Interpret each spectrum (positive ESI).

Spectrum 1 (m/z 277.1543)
Peak: 86.0970 / 8.3 [C5H12N+]
Peak: 120.0811 / 6.3 [C8H10N+]
Peak: 124.0759 / 13.3 [C7H10NO+]
Peak: 130.0864 / 8.5 [C6H12NO2+]
Peak: 133.1013 / 4.2
Peak: 147.1168 / 9.1 [C11H15+]
Peak: 149.0961 / 4.4
Peak: 157.0759 / 3.7
Peak: 161.0959 / 5.5 [C11H13O+]
Peak: 161.1325 / 8.0 [C12H17+]
Peak: 162.1276 / 4.6 [C11H16N+]
Peak: 164.0739 / 8.4
Peak: 176.1434 / 9.4 [C12H18N+]
Peak: 187.1117 / 3.8 [C13H15O+ (C2H6N2O2 lost)]
Peak: 189.1274 / 6.4 [C13H17O+ (C2H4N2O2 lost)]
Peak: 190.1226 / 24.6 [C12H16NO+ (C3H5NO2 lost)]
Peak: 204.1383 / 28.3 [C13H18NO+ (C2H3NO2 lost)]
Peak: 232.1332 / 95.1 [C14H18NO2+ (CH3NO lost)]
Peak: 259.1061 / 4.3
Peak: 259.1418 / 5.0
Peak: 260.1281 / 4.9 [C15H18NO3+ (NH3 lost)]
Peak: 277.1545 / 100.0 [C15H21N2O3+ precursor]
Annotation?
Ion C15H21N2O3+, likely [M+H]+ of C15H20N2O3; structure open. Eluted at 4.3 min.

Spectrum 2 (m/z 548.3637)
Peak: 87.0446 / 11.5 [C4H7O2+]
Peak: 89.0602 / 100.0 [C4H9O2+]
Peak: 90.0635 / 5.3
Peak: 103.0393 / 10.3 [C4H7O3+]
Peak: 107.0707 / 1.9
Peak: 117.0911 / 1.3
Peak: 131.0703 / 4.0
Peak: 133.0860 / 68.6
Peak: 134.0892 / 5.1
Peak: 147.0655 / 1.0
Peak: 175.0967 / 2.0
Peak: 177.1121 / 17.6 [C8H17O4+]
Peak: 178.1156 / 1.3
Peak: 221.1383 / 2.8
Peak: 283.1750 / 2.1
Peak: 459.2811 / 1.2
Peak: 503.3061 / 9.8 [C22H47O12+ (C2H7N lost)]
Peak: 548.3668 / 5.8 [C24H54NO12+ precursor]
What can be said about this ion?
Ion C24H54NO12+, likely [M+NH4]+ of C24H50O12; structure open. Class: Organooxygen compounds. Eluted at 4.3 min.
Candidates for C24H50O12 [M+NH4]+, with the chance of each: CCOCCOCCOCCOCCOCCOCCOCCOCCOCCOCCOCCO (in silico) (13%); something else (87%)

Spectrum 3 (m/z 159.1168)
Peak: 81.0704 / 4.5 [C6H9+ (C6H6 lost)]
Peak: 85.0289 / 2.6
Peak: 85.0654 / 2.2
Peak: 91.0547 / 3.1 [C7H7+ (C5H8 lost)]
Peak: 95.0496 / 2.0
Peak: 95.0861 / 8.0 [C7H11+ (C5H4 lost)]
Peak: 99.0446 / 3.5
Peak: 99.0809 / 12.0
Peak: 105.0702 / 7.6 [C8H9+ (C4H6 lost)]
Peak: 113.0598 / 2.5
Peak: 113.0964 / 4.0
Peak: 117.0702 / 5.8 [C9H9+ (C3H6 lost)]
Peak: 119.0858 / 9.2 [C9H11+ (C3H4 lost)]
Peak: 128.9510 / 4.9
Peak: 129.0699 / 7.2 [C10H9+ (C2H6 lost)]
Peak: 131.0857 / 18.1 [C10H11+ (C2H4 lost)]
Peak: 135.9454 / 2.4
Peak: 141.0908 / 1.7
Peak: 144.0934 / 22.2 [C11H12+•]
Peak: 146.9614 / 1.8
Peak: 157.1013 / 2.9
Peak: 159.1169 / 100.0 [C12H15+ precursor]
Identity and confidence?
Composition C12H15+; not identified further. Possibly formed in the source. Eluted at 4.4 min.

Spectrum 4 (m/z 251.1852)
Peak: 95.0496 / 11.5 [C6H7O+]
Peak: 97.0653 / 6.8 [C6H9O+]
Peak: 107.0859 / 7.6 [C8H11+]
Peak: 109.0651 / 9.5 [C7H9O+]
Peak: 109.1016 / 6.8 [C8H13+]
Peak: 117.0913 / 100.0 [C6H13O2+]
Peak: 121.1013 / 13.4
Peak: 123.0806 / 9.1
Peak: 135.0804 / 7.3
Peak: 145.1011 / 10.0
Peak: 149.0962 / 8.6
Peak: 151.0753 / 8.0
Peak: 163.1117 / 9.4 [C11H15O+ (CH12O4 lost)]
Peak: 167.1066 / 10.0 [C10H15O2+ (C2H12O3 lost)]
Peak: 173.0960 / 7.5
Peak: 175.1331 / 14.4 [C9H19O3+ (C3H8O2 lost)]
Peak: 191.1064 / 10.3
Peak: 193.0837 / 87.3
Peak: 205.1219 / 9.6
Peak: 233.1152 / 16.1
Peak: 233.1521 / 8.0
Peak: 251.1843 / 22.4 [C12H27O5+ precursor]
Identity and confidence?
Ion C12H27O5+, likely [M+H]+ of C12H26O5; structure open. Class: Organooxygen compounds. Eluted at 4.5 min.
Candidates for C12H26O5 [M+H]+, with the chance of each: Tetrapropylene glycol, CC(O)COC(C)COC(C)COC(C)CO (16%); 3-[3-[3-(3-hydroxypropoxy)propoxy]propoxy]propan-1-ol, OCCCOCCCOCCCOCCCO (7%); CC(O)COC(C)COCC(C)OCC(C)O (6%); CC(O)COCC(C)OC(C)COCC(C)O (4%); something else (67%)

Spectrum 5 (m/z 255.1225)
Peak: 107.0859 / 24.8 [C8H11+]
Peak: 109.0652 / 44.6 [C7H9O+]
Peak: 109.1015 / 25.6 [C8H13+]
Peak: 111.0444 / 100.0 [C6H7O2+]
Peak: 111.0808 / 25.6 [C7H11O+]
Peak: 121.1014 / 37.0
Peak: 123.0807 / 74.1
Peak: 139.1118 / 48.8 [C9H15O+]
Peak: 149.0961 / 57.8
Peak: 151.0755 / 22.7 [C9H11O2+]
Peak: 153.0911 / 22.7 [C9H13O2+]
Peak: 167.1067 / 52.8 [C10H15O2+ (C3H4O3 lost)]
Peak: 173.0961 / 32.0 [C12H13O+ (CH6O4 lost)]
Peak: 177.0910 / 63.4 [C11H13O2+ (C2H6O3 lost)]
Peak: 179.1066 / 28.1 [C11H15O2+ (C2H4O3 lost)]
Peak: 191.1067 / 91.3 [C12H15O2+ (CH2O2 + H2O lost)]
Peak: 195.1015 / 32.0 [C11H15O3+ (C2H4O2 lost)]
Peak: 201.0910 / 42.0 [C13H13O2+ (3 H2O lost)]
Peak: 209.1172 / 40.8 [C12H17O3+ (CH2O2 lost)]
Peak: 219.1017 / 74.2 [C13H15O3+ (2 H2O lost)]
Peak: 237.1120 / 51.8 [C13H17O4+ (H2O lost)]
Peak: 255.1220 / 37.2 [C13H19O5+ precursor]
Annotation?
Composition C13H19O5+; not identified further. Eluted at 4.6 min.

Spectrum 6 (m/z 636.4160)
Peak: 86.0969 / 1.5
Peak: 87.0446 / 14.5 [C4H7O2+]
Peak: 89.0603 / 100.0 [C4H9O2+]
Peak: 90.0635 / 5.7
Peak: 103.0395 / 3.8
Peak: 107.0708 / 1.5
Peak: 117.0914 / 2.0
Peak: 131.0704 / 4.7 [C6H11O3+]
Peak: 133.0860 / 66.9
Peak: 134.0894 / 5.0
Peak: 175.0967 / 2.3
Peak: 177.1122 / 15.4 [C8H17O4+]
Peak: 178.1158 / 1.1
Peak: 221.1380 / 2.5
Peak: 283.1749 / 1.6
Peak: 591.3592 / 4.7 [C26H55O14+ (C2H7N lost)]
Peak: 636.4224 / 5.0 [C28H62NO14+ precursor]
Which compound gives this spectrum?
Ion C28H62NO14+, likely [M+NH4]+ of C28H58O14; structure open. Class: Organooxygen compounds. Eluted at 4.6 min.
Candidates for C28H58O14 [M+NH4]+, with the chance of each: CCOCCOCCOCCOCCOCCOCCOCCOCCOCCOCCOCCOCCOCCO (19%); OCCOCCOCCOCCOCCOCCOCCCCOCCOCCOCCOCCOCCOCCO (in silico) (13%); something else (68%)

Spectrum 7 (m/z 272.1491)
Peak: 101.0601 / 3.0
Peak: 109.0651 / 14.9 [C7H9O+]
Peak: 111.0444 / 100.0 [C6H7O2+]
Peak: 121.1013 / 10.9
Peak: 123.1170 / 9.8 [C9H15+]
Peak: 127.0754 / 5.0 [C7H11O2+]
Peak: 137.0960 / 2.1
Peak: 139.1117 / 15.9 [C9H15O+]
Peak: 145.0859 / 3.4
Peak: 149.0960 / 5.3
Peak: 165.0913 / 2.8
Peak: 167.1066 / 87.5 [C10H15O2+]
Peak: 173.0961 / 7.7 [C12H13O+ (CH9NO4 lost)]
Peak: 177.0913 / 2.6
Peak: 191.1065 / 10.2 [C12H15O2+ (CH7NO3 lost)]
Peak: 195.1015 / 2.2
Peak: 201.0912 / 4.5 [C13H13O2+ (H9NO3 lost)]
Peak: 209.1172 / 22.3 [C12H17O3+ (CH5NO2 lost)]
Peak: 219.1016 / 14.6 [C13H15O3+ (2 H2O + NH3 lost)]
Peak: 237.1121 / 17.1 [C13H17O4+ (H2O + NH3 lost)]
Peak: 255.1226 / 52.1 [C13H19O5+ (NH3 lost)]
Peak: 272.1487 / 2.8 [C13H22NO5+ precursor]
Annotation?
Composition C13H22NO5+; not identified further. Eluted at 4.7 min.

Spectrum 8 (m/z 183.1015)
Peak: 81.0705 / 13.4 [C6H9+]
Peak: 85.0654 / 5.5
Peak: 93.0703 / 6.4 [C7H9+ (C3H6O3 lost)]
Peak: 95.0496 / 5.7
Peak: 95.0860 / 42.6 [C7H11+ (C3H4O3 lost)]
Peak: 105.0702 / 5.7 [C8H9+ (C2H6O3 lost)]
Peak: 107.0858 / 13.9 [C8H11+ (C2H4O3 lost)]
Peak: 109.0651 / 24.7 [C7H9O+ (C3H6O2 lost)]
Peak: 109.1015 / 28.1 [C8H13+ (C2H2O3 lost)]
Peak: 113.0600 / 52.3 [C6H9O2+ (C4H6O lost)]
Peak: 113.9639 / 9.4
Peak: 119.0857 / 19.9 [C9H11+ (CH2O2 + H2O lost)]
Peak: 121.1013 / 9.9
Peak: 123.0806 / 100.0
Peak: 123.1169 / 10.8
Peak: 125.0599 / 6.8 [C7H9O2+ (C3H6O lost)]
Peak: 125.0962 / 6.8 [C8H13O+ (C2H2O2 lost)]
Peak: 137.0961 / 42.8
Peak: 147.0805 / 7.7 [C10H11O+ (2 H2O lost)]
Peak: 155.1066 / 6.3
Peak: 165.0910 / 23.3 [C10H13O2+ (H2O lost)]
Peak: 183.1013 / 12.5 [C10H15O3+ precursor]
What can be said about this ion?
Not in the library, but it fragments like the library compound (COc1ccc(OC)c(CCN)c1) offset by +0.9840 = +O -HN. 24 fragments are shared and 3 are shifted. Ion C10H15O3+, neutral C10H14O3. The link is tentative. Eluted at 4.8 min.

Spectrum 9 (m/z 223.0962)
Peak: 85.0289 / 100.0 [C4H5O2+]
Peak: 93.0703 / 28.2 [C7H9+]
Peak: 95.0859 / 6.1 [C7H11+]
Peak: 105.0701 / 8.3 [C8H9+]
Peak: 107.0858 / 17.0 [C8H11+]
Peak: 109.1014 / 10.2 [C8H13+]
Peak: 119.0857 / 27.7 [C9H11+]
Peak: 121.1013 / 73.7
Peak: 123.0805 / 9.1
Peak: 137.0960 / 8.4
Peak: 145.1010 / 15.2
Peak: 147.0803 / 12.0 [C10H11O+ (C2H4O3 lost)]
Peak: 159.1166 / 7.9
Peak: 163.1115 / 28.4
Peak: 165.0908 / 17.3 [C10H13O2+ (C2H2O2 lost)]
Peak: 177.0909 / 9.3 [C11H13O2+ (CH2O2 lost)]
Peak: 179.1064 / 14.4 [C11H15O2+ (CO2 lost)]
Peak: 181.1222 / 7.9
Peak: 187.1116 / 7.0
Peak: 193.1220 / 6.4
Peak: 205.1221 / 37.6
Peak: 223.0987 / 62.2 [C12H15O4+ precursor]
Which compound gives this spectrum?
Composition C12H15O4+; not identified further. Eluted at 4.8 min.

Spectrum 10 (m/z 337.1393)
Peak: 89.0603 / 11.0 [C4H9O2+]
Peak: 109.0651 / 3.1
Peak: 123.0806 / 4.0
Peak: 133.0861 / 5.0
Peak: 165.0910 / 3.3
Peak: 199.0873 / 2.8
Peak: 217.0981 / 6.3 [C12H13N2O2+]
Peak: 227.0819 / 6.7 [C13H11N2O2+]
Peak: 233.0919 / 3.0
Peak: 241.0975 / 12.8 [C14H13N2O2+ (C2H8O4 lost)]
Peak: 242.0811 / 4.1 [C14H12NO3+ (C2H9NO3 lost)]
Peak: 244.0991 / 2.8
Peak: 245.0921 / 100.0 [C13H13N2O3+ (C3H8O3 lost)]
Peak: 249.1467 / 3.0
Peak: 259.1082 / 15.9 [C14H15N2O3+ (C2H6O3 lost)]
Peak: 270.0760 / 3.3
Peak: 277.1188 / 8.0 [C14H17N2O4+ (C2H4O2 lost)]
Peak: 287.1027 / 21.0 [C15H15N2O4+ (CH6O2 lost)]
Peak: 305.1131 / 20.2 [C15H17N2O5+ (CH4O lost)]
Peak: 319.1186 / 2.6
Peak: 319.1549 / 4.2
Peak: 337.1370 / 38.5 [C16H21N2O6+ precursor]
What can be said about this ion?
Composition C16H21N2O6+; not identified further. Eluted at 4.9 min.

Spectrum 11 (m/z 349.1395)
Peak: 80.0550 / 14.3
Peak: 87.0446 / 10.3 [C4H7O2+]
Peak: 89.0602 / 100.0 [C4H9O2+]
Peak: 90.0636 / 5.9
Peak: 96.0813 / 4.1 [C6H10N+]
Peak: 102.0679 / 13.6
Peak: 124.0756 / 61.4 [C7H10NO+]
Peak: 133.0860 / 51.3
Peak: 134.0893 / 4.2
Peak: 139.0753 / 5.8 [C8H11O2+]
Peak: 156.1019 / 81.6 [C8H14NO2+]
Peak: 177.1121 / 12.8
Peak: 253.0973 / 5.5 [C15H13N2O2+ (C2H8O4 lost)]
Peak: 255.1129 / 6.4 [C15H15N2O2+ (C2H6O4 lost)]
Peak: 256.0970 / 4.5 [C15H14NO3+ (C2H7NO3 lost)]
Peak: 257.0922 / 3.9
Peak: 271.1077 / 7.0 [C15H15N2O3+ (C2H6O3 lost)]
Peak: 272.1154 / 4.0
Peak: 274.1073 / 5.9 [C15H16NO4+ (C2H5NO2 lost)]
Peak: 281.0920 / 6.8 [C16H13N2O3+ (CH8O3 lost)]
Peak: 299.1025 / 5.7 [C16H15N2O4+ (CH6O2 lost)]
Peak: 331.1263 / 5.6
Annotation?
Ion C17H21N2O6+, likely [M+H]+ of C17H20N2O6; structure open. Eluted at 4.9 min.

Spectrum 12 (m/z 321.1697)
Peak: 93.0704 / 12.5 [C7H9+]
Peak: 97.0652 / 13.7 [C6H9O+]
Peak: 105.0702 / 12.9 [C8H9+]
Peak: 107.0859 / 15.0 [C8H11+]
Peak: 109.0651 / 12.1 [C7H9O+]
Peak: 121.0650 / 14.5 [C8H9O+]
Peak: 123.0443 / 13.3 [C7H7O2+]
Peak: 123.0806 / 18.6
Peak: 145.1013 / 12.3
Peak: 149.0597 / 38.9 [C9H9O2+]
Peak: 151.0753 / 16.1 [C9H11O2+]
Peak: 177.0548 / 14.6 [C10H9O3+]
Peak: 182.0271 / 16.3
Peak: 191.1064 / 19.9 [C12H15O2+]
Peak: 219.1010 / 14.4
Peak: 233.1149 / 12.3
Peak: 243.1125 / 15.7
Peak: 243.1387 / 12.4 [C16H19O2+ (C2H6O3 lost)]
Peak: 261.1483 / 100.0 [C16H21O3+ (C2H4O2 lost)]
Peak: 303.1261 / 16.5
Peak: 303.1600 / 61.6 [C18H23O4+ (H2O lost)]
Peak: 321.1723 / 37.4 [C18H25O5+ precursor]
Which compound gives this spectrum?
Composition C18H25O5+; not identified further. Eluted at 4.9 min.

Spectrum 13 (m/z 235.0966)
Peak: 85.0289 / 32.6 [C4H5O2+]
Peak: 105.0703 / 7.1 [C8H9+]
Peak: 119.0857 / 9.6 [C9H11+]
Peak: 121.0650 / 11.5 [C8H9O+]
Peak: 123.0806 / 8.9
Peak: 133.1012 / 6.6
Peak: 137.0597 / 9.3 [C8H9O2+ (C5H6O2 lost)]
Peak: 147.0804 / 25.3 [C10H11O+ (C3H4O3 lost)]
Peak: 149.0597 / 22.4 [C9H9O2+ (C4H6O2 lost)]
Peak: 151.0753 / 49.4 [C9H11O2+ (C4H4O2 lost)]
Peak: 157.0648 / 6.8 [C11H9O+ (C2H6O3 lost)]
Peak: 161.0959 / 8.9 [C11H13O+ (C2H2O3 lost)]
Peak: 165.0910 / 25.4 [C10H13O2+ (C3H2O2 lost)]
Peak: 175.0753 / 56.8 [C11H11O2+ (C2H4O2 lost)]
Peak: 175.1111 / 9.4
Peak: 177.0546 / 29.0 [C10H9O3+ (C3H6O lost)]
Peak: 189.0909 / 23.6 [C12H13O2+ (CH2O2 lost)]
Peak: 193.0859 / 29.2 [C11H13O3+ (C2H2O lost)]
Peak: 207.1017 / 8.1 [C12H15O3+ (CO lost)]
Peak: 217.0858 / 32.7 [C13H13O3+ (H2O lost)]
Peak: 217.1195 / 7.5
Peak: 235.0959 / 100.0 [C13H15O4+ precursor]
Identity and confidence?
Composition C13H15O4+; not identified further. Eluted at 5.3 min.

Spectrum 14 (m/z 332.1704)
Peak: 97.0652 / 19.6 [C6H9O+]
Peak: 99.0445 / 22.0 [C5H7O2+]
Peak: 101.0601 / 33.4 [C5H9O2+]
Peak: 109.0651 / 41.5 [C7H9O+]
Peak: 111.0443 / 36.3 [C6H7O2+]
Peak: 111.0808 / 11.9 [C7H11O+]
Peak: 121.1014 / 18.6
Peak: 123.0806 / 26.2
Peak: 139.1117 / 15.8 [C9H15O+]
Peak: 149.0960 / 15.2
Peak: 167.1066 / 46.4 [C10H15O2+]
Peak: 169.0859 / 100.0 [C9H13O3+]
Peak: 173.0960 / 15.6 [C12H13O+]
Peak: 191.1065 / 25.5 [C12H15O2+]
Peak: 209.1171 / 26.8 [C12H17O3+]
Peak: 219.1016 / 21.3 [C13H15O3+]
Peak: 227.1275 / 18.6 [C12H19O4+]
Peak: 237.1120 / 28.3 [C13H17O4+ (C2H9NO3 lost)]
Peak: 255.1226 / 34.0 [C13H19O5+ (C2H7NO2 lost)]
Peak: 269.1386 / 14.1 [C14H21O5+ (CH5NO2 lost)]
Peak: 297.1333 / 15.3 [C15H21O6+ (H2O + NH3 lost)]
Peak: 315.1436 / 16.4
Identity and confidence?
Ion C15H26NO7+, likely [M+NH4]+ of C15H22O7; structure open. Eluted at 5.5 min.

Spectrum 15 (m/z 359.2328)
Peak: 85.0402 / 12.6 [C3H5N2O+]
Peak: 93.0704 / 9.0 [C7H9+]
Peak: 97.0401 / 6.7 [C4H5N2O+]
Peak: 105.0702 / 9.1 [C8H9+]
Peak: 107.0858 / 21.1 [C8H11+]
Peak: 121.1013 / 7.7
Peak: 122.0966 / 18.7 [C8H12N+]
Peak: 125.0710 / 7.3 [C6H9N2O+]
Peak: 133.1012 / 24.3
Peak: 135.0805 / 20.2
Peak: 146.0963 / 10.7 [C10H12N+]
Peak: 149.0961 / 28.6
Peak: 160.1118 / 8.9 [C11H14N+]
Peak: 161.0960 / 23.0 [C11H13O+]
Peak: 164.1069 / 21.9 [C10H14NO+]
Peak: 176.1070 / 16.0 [C11H14NO+]
Peak: 178.1225 / 8.8 [C11H16NO+]
Peak: 188.1068 / 6.8 [C12H14NO+]
Peak: 196.1331 / 12.0 [C11H18NO2+]
Peak: 205.1335 / 77.5 [C12H17N2O+]
Peak: 256.2271 / 9.1
Peak: 359.2328 / 100.0 [C21H31N2O3+ precursor]
Which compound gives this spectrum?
Ion C21H31N2O3+, likely [M+H]+ of C21H30N2O3; structure open. Eluted at 5.5 min.

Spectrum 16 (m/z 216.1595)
Peak: 79.0548 / 1.0
Peak: 85.0654 / 1.8
Peak: 93.0704 / 3.7
Peak: 95.0860 / 4.7 [C7H11+]
Peak: 97.0653 / 2.6
Peak: 105.0703 / 3.8
Peak: 107.0859 / 13.9 [C8H11+]
Peak: 109.1015 / 1.6
Peak: 111.0807 / 1.3
Peak: 119.0856 / 1.2
Peak: 121.1014 / 17.0
Peak: 123.0806 / 18.3
Peak: 135.1169 / 31.9 [C10H15+ (CH7NO3 lost)]
Peak: 139.1118 / 1.7
Peak: 141.0910 / 7.8 [C8H13O2+ (C3H9NO lost)]
Peak: 145.1012 / 4.6
Peak: 153.1273 / 9.3 [C10H17O+ (CH5NO2 lost)]
Peak: 163.1117 / 31.8 [C11H15O+ (2 H2O + NH3 lost)]
Peak: 181.1223 / 100.0 [C11H17O2+ (H2O + NH3 lost)]
Peak: 199.1329 / 10.6 [C11H19O3+ (NH3 lost)]
Best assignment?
Ion C11H22NO3+, likely [M+NH4]+ of C11H18O3; structure open. Eluted at 5.7 min.
Candidates for C11H18O3 [M+NH4]+, with the chance of each: 5-(6-oxoheptyl)oxolan-2-one, CC(=O)CCCCCC1CCC(=O)O1 (30%); undecane-2,5,10-trione, CC(=O)CCCCC(=O)CCC(C)=O (12%); CC(=O)CCCCC1OC(=O)CC1C (in silico) (4%); something else (54%)

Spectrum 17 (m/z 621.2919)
Peak: 94.0656 / 2.0
Peak: 122.0603 / 8.5 [C7H8NO+]
Peak: 138.0914 / 11.3 [C8H12NO+]
Peak: 148.0758 / 1.8
Peak: 226.1101 / 10.4 [C14H14N2O+•]
Peak: 227.1183 / 2.4
Peak: 239.1178 / 6.8 [C15H15N2O+]
Peak: 253.1336 / 1.6
Peak: 259.1445 / 4.1 [C15H19N2O2+]
Peak: 272.1153 / 2.9
Peak: 281.1285 / 2.2
Peak: 285.1233 / 8.5 [C16H17N2O3+]
Peak: 297.1237 / 2.6
Peak: 298.1311 / 3.1
Peak: 299.1390 / 72.3 [C17H19N2O3+]
Peak: 300.1467 / 6.5
Peak: 325.1187 / 4.7 [C18H17N2O4+]
Peak: 343.1288 / 100.0 [C18H19N2O5+]
Peak: 344.1363 / 4.5
Peak: 345.1444 / 24.0
Peak: 559.2911 / 3.9
Peak: 603.2830 / 4.7 [C33H39N4O7+ (H2O lost)]
Which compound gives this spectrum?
Ion C33H41N4O8+, likely [M+H]+ of C33H40N4O8; structure open. Class: Tetrapyrroles and derivatives. Eluted at 5.7 min.
Candidates for C33H40N4O8 [M+H]+, with the chance of each: C=CC1=C(C)C(=O)NC1(O)Cc1[nH]c(Cc2[nH]c3c(c2C)C(=O)CC3=C2NC(C(=O)O)C(C)C2CCC(=O)O)c(CC)c1CO (16%); C=CC1=C(C)C(=O)NC1(O)Cc1[nH]c(Cc2[nH]c3c(c2C)C(=O)CC3=C2NC(CC(=O)O)C(C)C2CC(=O)O)c(CC)c1CO (4%); something else (80%)

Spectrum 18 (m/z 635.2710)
Peak: 233.1286 / 11.6 [C13H17N2O2+]
Peak: 275.1383 / 10.0 [C8H16FN8O2+]
Peak: 299.1396 / 7.8 [C17H19N2O3+]
Peak: 317.1494 / 17.3 [C10H18FN8O3+]
Peak: 361.1372 / 5.9
Peak: 369.1815 / 12.2
Peak: 386.2080 / 6.9
Peak: 411.1913 / 22.1
Peak: 412.1860 / 9.0
Peak: 413.1696 / 12.2
Peak: 428.2183 / 15.9
Peak: 430.1978 / 12.2
Peak: 454.1973 / 12.1
Peak: 455.1815 / 22.1
Peak: 456.1758 / 18.1
Peak: 472.2076 / 100.0
Peak: 495.2009 / 8.6
Peak: 496.2079 / 13.2
Peak: 498.1875 / 40.4
Peak: 593.2617 / 10.5 [C24H34FN10O7+ (C2H2O lost)]
Peak: 617.2590 / 15.7 [C26H34FN10O7+ (H2O lost)]
Peak: 635.2700 / 73.6 [C26H36FN10O8+ precursor]
Identity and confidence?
Formula C26H35FN10O8 ([M+H]+), rings plus double bonds: 14. No structure assigned. Eluted at 5.8 min.

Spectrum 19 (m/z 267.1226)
Peak: 95.0496 / 23.9 [C6H7O+]
Peak: 107.0859 / 10.4 [C8H11+]
Peak: 113.0600 / 12.9 [C6H9O2+]
Peak: 119.0857 / 15.7 [C9H11+]
Peak: 121.1013 / 14.3
Peak: 123.0806 / 15.6
Peak: 133.1012 / 13.2
Peak: 149.0960 / 10.7
Peak: 161.0960 / 11.6 [C11H13O+]
Peak: 165.0546 / 14.8 [C9H9O3+]
Peak: 165.0910 / 10.6 [C10H13O2+]
Peak: 189.0909 / 9.7 [C12H13O2+ (C2H6O3 lost)]
Peak: 189.1272 / 10.3 [C13H17O+ (CH2O4 lost)]
Peak: 193.0495 / 17.5 [C10H9O4+ (C4H10O lost)]
Peak: 203.1066 / 9.8 [C13H15O2+ (CH2O2 + H2O lost)]
Peak: 209.1171 / 10.6 [C12H17O3+ (C2H2O2 lost)]
Peak: 221.1172 / 18.0 [C13H17O3+ (CH2O2 lost)]
Peak: 231.1018 / 11.5 [C14H15O3+ (2 H2O lost)]
Peak: 231.1383 / 10.1
Peak: 249.1124 / 100.0 [C14H17O4+ (H2O lost)]
Peak: 249.1487 / 19.7
Peak: 267.1224 / 47.8 [C14H19O5+ precursor]
Annotation?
Composition C14H19O5+; not identified further. Eluted at 5.8 min.

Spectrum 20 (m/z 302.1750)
Peak: 97.0652 / 6.1 [C6H9O+]
Peak: 99.0444 / 5.2 [C5H7O2+]
Peak: 107.0495 / 9.2 [C7H7O+]
Peak: 113.0600 / 5.4 [C6H9O2+]
Peak: 121.1014 / 8.7
Peak: 123.0806 / 15.2
Peak: 135.0805 / 100.0
Peak: 161.1324 / 5.5 [C12H17+]
Peak: 167.0702 / 4.9 [C9H11O3+]
Peak: 169.0861 / 5.1 [C9H13O3+]
Peak: 179.1430 / 7.5 [C12H19O+]
Peak: 183.1017 / 5.2 [C10H15O3+]
Peak: 189.1274 / 5.3 [C13H17O+]
Peak: 207.1017 / 6.1 [C12H15O3+ (C6H9N lost)]
Peak: 209.1172 / 10.6 [C12H17O3+ (C6H7N lost)]
Peak: 221.1535 / 5.1 [C14H21O2+ (C4H3NO lost)]
Peak: 225.1123 / 6.0
Peak: 240.1593 / 7.8
Peak: 249.1484 / 6.2 [C15H21O3+ (C3H3N lost)]
Peak: 267.1367 / 7.5
Peak: 267.1601 / 8.9
Peak: 302.1751 / 60.1 [C18H24NO3+ precursor]
What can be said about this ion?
Ion C18H24NO3+, likely [M+NH4]+ of C18H20O3; structure open. Class: Benzene and substituted derivatives. Eluted at 5.9 min.

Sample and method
Source given for the study: environmental samples
Acquired on: Q Exactive
Sample: material: seawater dissolved organic matter; method: positive mode; extract: PPL solid-phase extraction
Dataset: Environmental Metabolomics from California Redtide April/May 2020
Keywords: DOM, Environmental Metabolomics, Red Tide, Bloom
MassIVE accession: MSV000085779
